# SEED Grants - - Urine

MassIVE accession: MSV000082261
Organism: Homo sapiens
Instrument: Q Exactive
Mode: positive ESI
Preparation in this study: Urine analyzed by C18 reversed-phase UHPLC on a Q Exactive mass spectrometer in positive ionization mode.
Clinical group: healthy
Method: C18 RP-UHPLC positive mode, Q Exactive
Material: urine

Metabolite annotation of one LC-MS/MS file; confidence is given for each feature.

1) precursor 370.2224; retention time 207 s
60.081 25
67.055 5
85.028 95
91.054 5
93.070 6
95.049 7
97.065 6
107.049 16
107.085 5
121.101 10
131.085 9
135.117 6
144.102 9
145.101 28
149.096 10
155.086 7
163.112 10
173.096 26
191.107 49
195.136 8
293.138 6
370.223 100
Fragments are those of a acylcarnitine. Mass fits CAR 12:3;O2, C19H31NO6, as [M+H]+.
Assigned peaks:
  60.081: C3H10N+
  67.055: C5H7+
  85.028: C4H5O2+
  91.054: C7H7+
  93.070: C7H9+
  95.049: C6H7O+
  97.065: C6H9O+
  107.049: C7H7O+
  107.085: C8H11+
  121.101: C9H13+
  131.085: C10H11+
  135.117: C10H15+
  144.102: C7H14NO2+
  145.101: C11H13+
  149.096: C10H13O+
  155.086: C12H11+
  163.112: C11H15O+
  173.096: C12H13O+
  191.107: C12H15O2+
  293.138: C16H21O5+ loss of C3H11NO
  370.223: precursor

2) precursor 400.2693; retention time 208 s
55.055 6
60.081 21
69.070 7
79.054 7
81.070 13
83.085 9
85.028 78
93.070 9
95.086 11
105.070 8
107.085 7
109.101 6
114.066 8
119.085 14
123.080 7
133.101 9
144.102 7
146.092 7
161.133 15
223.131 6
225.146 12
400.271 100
Lipid: CAR 14:2;O2 (C21H37NO6, [M+H]+).
Assigned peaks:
  55.055: C4H7+
  60.081: C3H10N+
  69.070: C5H9+
  79.054: C6H7+
  81.070: C6H9+
  83.085: C6H11+
  85.028: C4H5O2+
  93.070: C7H9+
  95.086: C7H11+
  105.070: C8H9+
  107.085: C8H11+
  109.101: C8H13+
  119.085: C9H11+
  123.080: C8H11O+
  133.101: C10H13+
  144.102: C7H14NO2+
  161.133: C12H17+
  400.271: precursor

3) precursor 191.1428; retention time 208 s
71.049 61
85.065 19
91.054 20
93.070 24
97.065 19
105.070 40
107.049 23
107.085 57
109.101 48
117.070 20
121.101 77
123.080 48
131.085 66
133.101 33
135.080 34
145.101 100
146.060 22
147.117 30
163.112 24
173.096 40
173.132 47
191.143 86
The ion is C13H19O+. Estimated probability 1.00.
Chance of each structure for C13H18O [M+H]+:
  4-(2,6,6-trimethylcyclohex-2-en-1-ylidene)but-3-en-2-one, CC(=O)C=C=C1C(C)=CCCC1(C)C, p=0.06
  4-(6,6-dimethyl-2-bicyclo[3.1.1]hept-2-enyl)but-3-en-2-one, CC(=O)C=CC1=CCC2CC1C2(C)C, p=0.04
  something else, p=0.90
Assigned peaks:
  71.049: C4H7O+
  85.065: C5H9O+
  91.054: C7H7+
  93.070: C7H9+ loss of C6H10O
  97.065: C6H9O+ loss of C7H10
  105.070: C8H9+ loss of C5H10O
  107.049: C7H7O+ loss of C6H12
  107.085: C8H11+ loss of C5H8O
  109.101: C8H13+ loss of C5H6O
  117.070: C9H9+ loss of C4H10O
  121.101: C9H13+ loss of C4H6O
  123.080: C8H11O+ loss of C5H8
  131.085: C10H11+ loss of C3H8O
  133.101: C10H13+ loss of C3H6O
  135.080: C9H11O+ loss of C4H8
  145.101: C11H13+ loss of C2H6O
  147.117: C11H15+ loss of C2H4O
  163.112: C11H15O+ loss of C2H4
  173.132: C13H17+ loss of H2O
  191.143: precursor

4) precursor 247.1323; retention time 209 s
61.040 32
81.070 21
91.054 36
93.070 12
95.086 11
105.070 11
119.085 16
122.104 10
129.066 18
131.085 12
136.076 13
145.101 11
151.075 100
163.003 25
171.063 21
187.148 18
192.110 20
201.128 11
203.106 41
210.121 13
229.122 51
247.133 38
The ion is C15H19O3+. Estimated probability 1.00.
Assigned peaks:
  81.070: C6H9+
  91.054: C7H7+
  93.070: C7H9+
  95.086: C7H11+
  105.070: C8H9+
  119.085: C9H11+
  131.085: C10H11+
  145.101: C11H13+
  151.075: C9H11O2+ loss of C6H8O
  201.128: C14H17O+ loss of CH2O2
  203.106: C13H15O2+ loss of C2H4O
  229.122: C15H17O2+ loss of H2O
  247.133: precursor

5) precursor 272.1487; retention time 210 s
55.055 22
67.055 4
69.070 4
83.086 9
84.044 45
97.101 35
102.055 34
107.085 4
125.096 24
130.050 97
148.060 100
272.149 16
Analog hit: 3-hydroxylauroyl glutamic acid | CCCCCCCCCC(O)CC(=O)NC(CCC(=O)O)C(=O)O | [M+H-H2O]+ | delta -56.0626 | -C4H8. That gives C13H22NO5+. The formula is firmer than the structure.
Assigned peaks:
  55.055: C4H7+
  67.055: C5H7+
  69.070: C5H9+
  83.086: C6H11+
  84.044: C4H6NO+
  97.101: C7H13+
  102.055: C4H8NO2+
  107.085: C8H11+
  125.096: C8H13O+
  130.050: C5H8NO3+
  148.060: C5H10NO4+
  272.149: precursor

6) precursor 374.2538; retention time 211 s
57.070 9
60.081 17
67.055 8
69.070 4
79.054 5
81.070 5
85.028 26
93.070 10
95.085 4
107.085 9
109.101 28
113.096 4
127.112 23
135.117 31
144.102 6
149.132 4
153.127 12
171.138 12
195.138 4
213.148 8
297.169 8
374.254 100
CAR 12:1;O2, C19H35NO6, [M+H]+; acylcarnitine by its class-specific fragments.
Assigned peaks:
  57.070: C4H9+
  60.081: C3H10N+
  67.055: C5H7+
  69.070: C5H9+
  79.054: C6H7+
  81.070: C6H9+
  85.028: C4H5O2+
  93.070: C7H9+
  95.085: C7H11+
  107.085: C8H11+
  109.101: C8H13+
  113.096: C7H13O+
  127.112: C8H15O+
  135.117: C10H15+
  144.102: C7H14NO2+
  149.132: C11H17+
  153.127: C10H17O+
  171.138: C10H19O2+
  195.138: C12H19O2+
  213.148: C12H21O3+
  297.169: C16H25O5+ loss of C3H11NO
  374.254: precursor

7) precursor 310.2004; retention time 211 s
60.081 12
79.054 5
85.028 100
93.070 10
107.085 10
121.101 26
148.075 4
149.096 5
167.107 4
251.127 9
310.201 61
CAR 10:3, C17H27NO4, [M+H]+; acylcarnitine by its class-specific fragments.
Assigned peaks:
  60.081: C3H10N+
  79.054: C6H7+
  85.028: C4H5O2+
  93.070: C7H9+
  107.085: C8H11+
  121.101: C9H13+
  148.075: C9H10NO+
  149.096: C10H13O+
  167.107: C10H15O2+
  251.127: C14H19O4+ loss of C3H9N
  310.201: precursor

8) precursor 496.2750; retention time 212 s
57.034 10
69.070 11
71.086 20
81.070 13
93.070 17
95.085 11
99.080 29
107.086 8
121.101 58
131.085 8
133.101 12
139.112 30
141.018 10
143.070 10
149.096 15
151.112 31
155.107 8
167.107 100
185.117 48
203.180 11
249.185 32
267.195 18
C22H42NO11+; most likely C22H38O11 as [M+NH4]+. No structure assigned. Estimated probability 0.97.
Assigned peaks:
  57.034: C3H5O+
  69.070: C5H9+
  71.086: C5H11+
  81.070: C6H9+
  93.070: C7H9+
  95.085: C7H11+
  99.080: C6H11O+
  107.086: C8H11+
  121.101: C9H13+
  131.085: C10H11+
  133.101: C10H13+
  139.112: C9H15O+
  141.018: C6H5O4+
  143.070: C7H11O3+
  149.096: C10H13O+
  151.112: C10H15O+
  155.107: C9H15O2+
  167.107: C10H15O2+
  185.117: C10H17O3+
  203.180: C15H23+
  249.185: C16H25O2+
  267.195: C16H27O3+

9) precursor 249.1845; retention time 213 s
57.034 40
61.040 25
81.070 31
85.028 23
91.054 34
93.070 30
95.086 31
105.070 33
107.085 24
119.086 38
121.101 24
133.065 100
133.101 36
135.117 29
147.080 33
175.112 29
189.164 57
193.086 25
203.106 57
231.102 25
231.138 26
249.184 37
The ion is C16H25O2+. Estimated probability 1.00.
Assigned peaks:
  57.034: C3H5O+
  81.070: C6H9+
  85.028: C4H5O2+
  91.054: C7H7+
  93.070: C7H9+
  95.086: C7H11+
  105.070: C8H9+
  107.085: C8H11+
  119.086: C9H11+
  121.101: C9H13+
  133.065: C9H9O+
  133.101: C10H13+
  135.117: C10H15+
  147.080: C10H11O+
  175.112: C12H15O+ loss of C4H10O
  189.164: C14H21+ loss of C2H4O2
  249.184: precursor

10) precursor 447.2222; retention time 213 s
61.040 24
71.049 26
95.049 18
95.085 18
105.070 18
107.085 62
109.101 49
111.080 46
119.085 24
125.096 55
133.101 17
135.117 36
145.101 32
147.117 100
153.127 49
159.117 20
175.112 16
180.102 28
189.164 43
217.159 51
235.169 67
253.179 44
The ion is C21H35O10+. Estimated probability 0.98.
Assigned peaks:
  71.049: C4H7O+
  95.049: C6H7O+
  95.085: C7H11+
  105.070: C8H9+
  107.085: C8H11+
  109.101: C8H13+
  111.080: C7H11O+
  119.085: C9H11+
  125.096: C8H13O+
  133.101: C10H13+
  135.117: C10H15+
  145.101: C11H13+
  147.117: C11H15+
  153.127: C10H17O+
  159.117: C12H15+
  175.112: C12H15O+
  189.164: C14H21+
  217.159: C15H21O+
  235.169: C15H23O2+
  253.179: C15H25O3+

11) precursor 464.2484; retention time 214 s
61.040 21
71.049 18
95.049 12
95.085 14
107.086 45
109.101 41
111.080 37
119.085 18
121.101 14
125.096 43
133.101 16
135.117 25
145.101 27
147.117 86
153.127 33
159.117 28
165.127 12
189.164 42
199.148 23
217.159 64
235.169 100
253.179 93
C21H38NO10+; most likely C21H34O10 as [M+NH4]+. No structure assigned. Estimated probability 0.97.
Assigned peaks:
  71.049: C4H7O+
  95.049: C6H7O+
  95.085: C7H11+
  107.086: C8H11+
  109.101: C8H13+
  111.080: C7H11O+
  119.085: C9H11+
  121.101: C9H13+
  125.096: C8H13O+
  133.101: C10H13+
  135.117: C10H15+
  145.101: C11H13+
  147.117: C11H15+
  153.127: C10H17O+
  159.117: C12H15+
  165.127: C11H17O+
  189.164: C14H21+
  199.148: C15H19+
  217.159: C15H21O+
  235.169: C15H23O2+
  253.179: C15H25O3+

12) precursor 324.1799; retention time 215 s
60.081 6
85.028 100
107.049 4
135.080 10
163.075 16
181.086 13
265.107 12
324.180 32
The ion is C17H26NO5+. Class: Fatty Acyls. Estimated probability 0.94.
Assigned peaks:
  60.081: C3H10N+
  85.028: C4H5O2+
  107.049: C7H7O+
  135.080: C9H11O+
  163.075: C10H11O2+
  181.086: C10H13O3+
  265.107: C14H17O5+ loss of C3H9N
  324.180: precursor

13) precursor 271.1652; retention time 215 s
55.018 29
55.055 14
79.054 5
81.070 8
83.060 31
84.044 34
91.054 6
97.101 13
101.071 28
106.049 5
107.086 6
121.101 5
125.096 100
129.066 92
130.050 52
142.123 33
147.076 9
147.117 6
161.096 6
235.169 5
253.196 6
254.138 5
The ion is C13H23N2O4+. Class: Carboxylic acids and derivatives. Estimated probability 1.00.
Assigned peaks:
  55.018: C3H3O+
  55.055: C4H7+
  79.054: C6H7+
  81.070: C6H9+
  83.060: C4H7N2+
  84.044: C4H6NO+
  91.054: C7H7+
  97.101: C7H13+
  101.071: C4H9N2O+
  107.086: C8H11+
  121.101: C9H13+
  125.096: C8H13O+
  129.066: C5H9N2O2+
  130.050: C5H8NO3+
  142.123: C8H16NO+
  147.076: C5H11N2O3+
  147.117: C11H15+
  161.096: C11H13O+
  254.138: C13H20NO4+ loss of NH3

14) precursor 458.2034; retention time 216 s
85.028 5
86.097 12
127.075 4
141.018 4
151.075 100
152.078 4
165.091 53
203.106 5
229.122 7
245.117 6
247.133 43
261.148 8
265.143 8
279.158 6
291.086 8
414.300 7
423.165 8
C21H32NO10+; most likely C21H28O10 as [M+NH4]+. No structure assigned. Class: Organooxygen compounds. Estimated probability 0.93.
Chance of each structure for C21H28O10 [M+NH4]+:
  gamma-CEHC glucuronide, Cc1c(OC2OC(C(=O)O)C(O)C(O)C2O)cc2c(c1C)OC(C)(CCC(=O)O)CC2, p=0.19
  something else, p=0.81
Assigned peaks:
  85.028: C4H5O2+
  127.075: C7H11O2+
  141.018: C6H5O4+
  151.075: C9H11O2+
  165.091: C10H13O2+
  203.106: C13H15O2+
  229.122: C15H17O2+
  245.117: C15H17O3+
  247.133: C15H19O3+
  261.148: C16H21O3+
  265.143: C15H21O4+
  279.158: C16H23O4+
  423.165: C21H27O9+ loss of H2O + NH3

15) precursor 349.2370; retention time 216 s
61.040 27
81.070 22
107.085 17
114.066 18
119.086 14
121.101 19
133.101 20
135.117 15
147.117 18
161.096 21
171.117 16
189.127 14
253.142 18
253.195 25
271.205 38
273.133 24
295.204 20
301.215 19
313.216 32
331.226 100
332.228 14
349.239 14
The ion is C21H33O4+. Class: Steroids and steroid derivatives. Estimated probability 1.00.
Assigned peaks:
  81.070: C6H9+
  107.085: C8H11+
  119.086: C9H11+
  121.101: C9H13+
  133.101: C10H13+
  135.117: C10H15+
  147.117: C11H15+
  161.096: C11H13O+
  171.117: C13H15+
  189.127: C13H17O+
  253.142: C14H21O4+ loss of C7H12
  253.195: C19H25+ loss of C2H8O4
  271.205: C19H27O+ loss of C2H6O3
  295.204: C21H27O+ loss of 3 H2O
  301.215: C20H29O2+ loss of CH4O2
  313.216: C21H29O2+ loss of 2 H2O
  331.226: C21H31O3+ loss of H2O
  349.239: precursor

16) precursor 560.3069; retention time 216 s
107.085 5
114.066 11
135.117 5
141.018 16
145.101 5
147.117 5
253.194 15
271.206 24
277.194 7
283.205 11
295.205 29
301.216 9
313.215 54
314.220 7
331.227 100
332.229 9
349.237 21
C27H46NO11+; most likely C27H42O11 as [M+NH4]+. No structure assigned. Class: Steroids and steroid derivatives. Estimated probability 0.91.
Chance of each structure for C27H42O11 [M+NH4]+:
  CC12CCC(OC3OC(C(=O)O)C(O)C(O)C3O)CC1CCC1C2C(O)CC2(C)C1CCC2(O)C(=O)CO, p=0.12
  Cortolone-3-glucuronide, CC12CC(OC3OC(C(=O)O)C(O)C(O)C3O)CCC1CCC1C2C(=O)CC2(C)C1CCC2(O)C(O)CO, p=0.09
  something else, p=0.79
Assigned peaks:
  107.085: C8H11+
  135.117: C10H15+
  141.018: C6H5O4+
  145.101: C11H13+
  147.117: C11H15+
  253.194: C19H25+
  271.206: C19H27O+
  277.194: C21H25+
  283.205: C20H27O+
  295.205: C21H27O+
  301.216: C20H29O2+
  331.227: C21H31O3+
  349.237: C21H33O4+

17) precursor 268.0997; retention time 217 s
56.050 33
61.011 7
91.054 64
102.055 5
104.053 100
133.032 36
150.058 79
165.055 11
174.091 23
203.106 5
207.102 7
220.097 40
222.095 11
C13H17NO3S, [M+H]+, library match (level 2). SMILES CSCCC(NC(=O)Cc1ccccc1)C(=O)O.
Assigned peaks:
  56.050: C3H6N+
  61.011: C2H5S+
  91.054: C7H7+ benzyl/tropylium
  102.055: C4H8NO2+
  104.053: C4H10NS+
  133.032: C5H9O2S+ from *C(CCSC)C(=O)O
  150.058: C5H12NO2S+ from *NC(CCSC)C(=O)O
  174.091: C11H12NO+ loss of C2H6O2S
  220.097: C12H14NO3+ loss of CH4S
  222.095: C12H16NOS+ loss of CH2O2

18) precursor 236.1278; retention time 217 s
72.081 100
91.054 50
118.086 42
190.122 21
[M+H]+ of C13H17NO3; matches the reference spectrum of CC(C)C(NC(=O)Cc1ccccc1)C(=O)O.
Assigned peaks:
  72.081: C4H10N+ valine immonium
  91.054: C7H7+ benzyl/tropylium
  118.086: C5H12NO2+ from *NC(C(=O)O)C(C)C
  190.122: C12H16NO+ loss of CH2O2

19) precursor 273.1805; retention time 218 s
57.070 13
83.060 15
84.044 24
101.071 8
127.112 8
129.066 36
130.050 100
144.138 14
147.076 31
Level 2: C13H24N2O4 | [M+H]+ | CCCCCCCC(=O)NC(CCC(N)=O)C(=O)O.
Assigned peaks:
  57.070: C4H9+ from *CCCC
  83.060: C4H7N2+
  84.044: C4H6NO+
  101.071: C4H9N2O+
  127.112: C8H15O+ from *C(=O)CCCCCCC
  129.066: C5H9N2O2+
  130.050: C5H8NO3+ from *C(CCC(N)=O)C(=O)O
  144.138: C8H18NO+ from *NC(=O)CCCCCCC
  147.076: C5H11N2O3+ from *NC(CCC(N)=O)C(=O)O

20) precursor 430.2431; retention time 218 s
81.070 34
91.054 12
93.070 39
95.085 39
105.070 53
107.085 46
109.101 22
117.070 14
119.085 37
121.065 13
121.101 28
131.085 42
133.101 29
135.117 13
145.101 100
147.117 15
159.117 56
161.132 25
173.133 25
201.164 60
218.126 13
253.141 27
C21H36NO8+; most likely C21H32O8 as [M+NH4]+. No structure assigned. Estimated probability 0.99.
Assigned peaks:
  81.070: C6H9+
  91.054: C7H7+
  93.070: C7H9+
  95.085: C7H11+
  105.070: C8H9+
  107.085: C8H11+
  109.101: C8H13+
  117.070: C9H9+
  119.085: C9H11+
  121.065: C8H9O+
  121.101: C9H13+
  131.085: C10H11+
  133.101: C10H13+
  135.117: C10H15+
  145.101: C11H13+
  147.117: C11H15+
  159.117: C12H15+
  161.132: C12H17+
  173.133: C13H17+
  201.164: C15H21+

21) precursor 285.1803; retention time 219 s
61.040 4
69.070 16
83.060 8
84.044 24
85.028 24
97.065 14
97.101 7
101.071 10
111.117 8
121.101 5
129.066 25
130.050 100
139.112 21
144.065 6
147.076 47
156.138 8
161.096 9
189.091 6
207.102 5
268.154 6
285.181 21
The ion is C14H25N2O4+. Class: Carboxylic acids and derivatives. Estimated probability 1.00.
Assigned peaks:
  69.070: C5H9+
  83.060: C4H7N2+
  84.044: C4H6NO+
  85.028: C4H5O2+
  97.065: C6H9O+
  97.101: C7H13+
  101.071: C4H9N2O+
  111.117: C8H15+
  121.101: C9H13+
  129.066: C5H9N2O2+
  130.050: C5H8NO3+
  139.112: C9H15O+
  144.065: C6H10NO3+
  147.076: C5H11N2O3+
  156.138: C9H18NO+
  161.096: C11H13O+
  189.091: C12H13O2+ loss of C2H12N2O2
  207.102: C12H15O3+ loss of C2H10N2O
  268.154: C14H22NO4+ loss of NH3
  285.181: precursor

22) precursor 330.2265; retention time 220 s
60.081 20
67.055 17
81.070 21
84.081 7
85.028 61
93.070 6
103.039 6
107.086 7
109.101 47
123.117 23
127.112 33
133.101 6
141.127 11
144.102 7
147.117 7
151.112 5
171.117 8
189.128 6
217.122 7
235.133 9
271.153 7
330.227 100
[M+H]+ of CAR 10:1;O, C17H31NO5 (rule-based lipid annotation).
Assigned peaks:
  60.081: C3H10N+
  67.055: C5H7+
  81.070: C6H9+
  84.081: C5H10N+
  85.028: C4H5O2+
  93.070: C7H9+
  103.039: C4H7O3+
  107.086: C8H11+
  109.101: C8H13+
  123.117: C9H15+
  127.112: C8H15O+
  133.101: C10H13+
  141.127: C9H17O+
  144.102: C7H14NO2+
  147.117: C11H15+
  151.112: C10H15O+
  171.117: C13H15+
  217.122: C14H17O2+
  235.133: C14H19O3+ loss of C3H13NO2
  271.153: C14H23O5+ loss of C3H9N
  330.227: precursor

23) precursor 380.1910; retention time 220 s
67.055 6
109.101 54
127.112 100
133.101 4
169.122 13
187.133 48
C16H30NO9+; most likely C16H26O9 as [M+NH4]+. No structure assigned. Estimated probability 0.98.
Assigned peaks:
  67.055: C5H7+
  109.101: C8H13+
  127.112: C8H15O+
  133.101: C10H13+
  169.122: C10H17O2+
  187.133: C10H19O3+

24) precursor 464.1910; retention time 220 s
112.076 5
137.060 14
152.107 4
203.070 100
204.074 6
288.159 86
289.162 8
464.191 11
C23H30NO9+; most likely C23H29NO9 as [M+H]+. No structure assigned. Class: Organooxygen compounds. Estimated probability 0.99.
Chance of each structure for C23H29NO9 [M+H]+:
  COc1cc(C=CC=CC(=O)N2CCCCC2)ccc1OC1OC(C(=O)O)C(O)C(O)C1O (in silico), p=0.21
  COc1ccc(C=CC=CC(=O)N2CCCCC2)cc1OC1OC(C(=O)O)C(O)C(O)C1O (in silico), p=0.03
  something else, p=0.76
Assigned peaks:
  112.076: C6H10NO+
  137.060: C8H9O2+
  152.107: C9H14NO+
  203.070: C12H11O3+
  288.159: C17H22NO3+
  464.191: precursor

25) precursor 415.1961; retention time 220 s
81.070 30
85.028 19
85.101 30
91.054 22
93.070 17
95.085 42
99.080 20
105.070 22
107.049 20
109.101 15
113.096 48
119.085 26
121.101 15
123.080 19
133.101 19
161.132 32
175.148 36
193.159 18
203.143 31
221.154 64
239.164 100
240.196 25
The ion is C20H31O9+. Estimated probability 1.00.
Assigned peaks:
  81.070: C6H9+
  85.028: C4H5O2+
  85.101: C6H13+
  91.054: C7H7+
  93.070: C7H9+
  95.085: C7H11+
  99.080: C6H11O+
  105.070: C8H9+
  107.049: C7H7O+
  109.101: C8H13+
  113.096: C7H13O+
  119.085: C9H11+
  121.101: C9H13+
  123.080: C8H11O+
  133.101: C10H13+
  161.132: C12H17+
  175.148: C13H19+
  193.159: C13H21O+
  203.143: C14H19O+
  221.154: C14H21O2+
  239.164: C14H23O3+
